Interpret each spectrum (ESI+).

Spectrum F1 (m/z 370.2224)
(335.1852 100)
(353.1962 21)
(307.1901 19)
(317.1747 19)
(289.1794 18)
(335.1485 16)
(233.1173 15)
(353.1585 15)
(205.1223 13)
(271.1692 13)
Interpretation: C19H32NO6+; most likely C19H28O6 as [M+NH4]+. No structure assigned. Retention 7.5 min.
Fragment ions: 205.1223 = C13H17O2+ | 271.1692 = C18H23O2+ (CH9NO4 lost) | 289.1794 = C18H25O3+ (CH7NO3 lost) | 307.1901 = C18H27O4+ (CH5NO2 lost) | 317.1747 = C19H25O4+ (2 H2O + NH3 lost) | 335.1852 = C19H27O5+ (H2O + NH3 lost) | 353.1962 = C19H29O6+ (NH3 lost)

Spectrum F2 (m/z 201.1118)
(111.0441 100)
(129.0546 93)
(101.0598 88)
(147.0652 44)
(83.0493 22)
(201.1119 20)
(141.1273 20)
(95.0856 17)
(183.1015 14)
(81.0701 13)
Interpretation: Composition C10H17O4+; not identified further. Possibly formed in the source. Retention 7.5 min.
Fragment ions: 81.0701 = C6H9+ | 83.0493 = C5H7O+ | 95.0856 = C7H11+ | 101.0598 = C5H9O2+ | 111.0441 = C6H7O2+ (C4H10O2 lost) | 129.0546 = C6H9O3+ (C4H8O lost) | 147.0652 = C6H11O4+ (C4H6 lost) | 183.1015 = C10H15O3+ (H2O lost) | 201.1119 = C10H17O4+ (precursor)

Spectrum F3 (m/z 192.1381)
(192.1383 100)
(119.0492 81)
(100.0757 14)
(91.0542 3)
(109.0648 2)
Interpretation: [M+H]+ of C12H17NO: DEET, CCN(CC)C(=O)c1cccc(C)c1, or an isomer much like it. Likely class: Benzene and substituted derivatives. Retention 7.5 min.
Fragment ions: 100.0757 = C5H10NO+ (C7H8 lost) | 119.0492 = C8H7O+ (C4H11N lost) | 192.1383 = C12H18NO+ (precursor)
Structure candidates for C12H17NO [M+H]+, most likely first: DEET, CCN(CC)C(=O)c1cccc(C)c1, p=0.47 | none of these, p=0.53

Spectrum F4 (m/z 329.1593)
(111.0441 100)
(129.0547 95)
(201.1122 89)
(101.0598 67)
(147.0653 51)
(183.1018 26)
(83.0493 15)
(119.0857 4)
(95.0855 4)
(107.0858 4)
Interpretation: Composition C16H25O7+; not identified further. Retention 7.5 min.
Fragment ions: 83.0493 = C5H7O+ | 101.0598 = C5H9O2+ | 111.0441 = C6H7O2+ | 119.0857 = C9H11+ | 129.0547 = C6H9O3+ | 147.0653 = C6H11O4+ | 183.1018 = C10H15O3+ | 201.1122 = C10H17O4+
Structure candidates for C16H26O8 [M+H-H2O]+, most likely first: 6-[4-(5-carboxypentanoyloxy)butoxy]-6-oxohexanoic acid, O=C(O)CCCCC(=O)OCCCCOC(=O)CCCCC(=O)O, p=0.16 | 6-[3-(5-carboxypentanoyloxy)butoxy]-6-oxohexanoic acid, CC(CCOC(=O)CCCCC(=O)O)OC(=O)CCCCC(=O)O, p=0.12 | CC(COC(=O)CCCCC(=O)O)COC(=O)CCCCC(=O)O, p=0.12 | none of these, p=0.60

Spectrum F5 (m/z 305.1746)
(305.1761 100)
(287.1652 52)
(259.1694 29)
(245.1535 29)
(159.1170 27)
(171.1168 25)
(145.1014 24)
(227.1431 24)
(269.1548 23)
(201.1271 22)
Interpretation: Composition C18H25O4+; not identified further. Retention 7.5 min.
Fragment ions: 145.1014 = C11H13+ | 159.1170 = C12H15+ | 171.1168 = C13H15+ | 201.1271 = C14H17O+ | 227.1431 = C16H19O+ (C2H6O3 lost) | 245.1535 = C16H21O2+ (C2H4O2 lost) | 259.1694 = C17H23O2+ (CH2O2 lost) | 269.1548 = C18H21O2+ (2 H2O lost) | 287.1652 = C18H23O3+ (H2O lost) | 305.1761 = C18H25O4+ (precursor)

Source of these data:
Source given for the study: environmental samples
Instrument: Q Exactive
Study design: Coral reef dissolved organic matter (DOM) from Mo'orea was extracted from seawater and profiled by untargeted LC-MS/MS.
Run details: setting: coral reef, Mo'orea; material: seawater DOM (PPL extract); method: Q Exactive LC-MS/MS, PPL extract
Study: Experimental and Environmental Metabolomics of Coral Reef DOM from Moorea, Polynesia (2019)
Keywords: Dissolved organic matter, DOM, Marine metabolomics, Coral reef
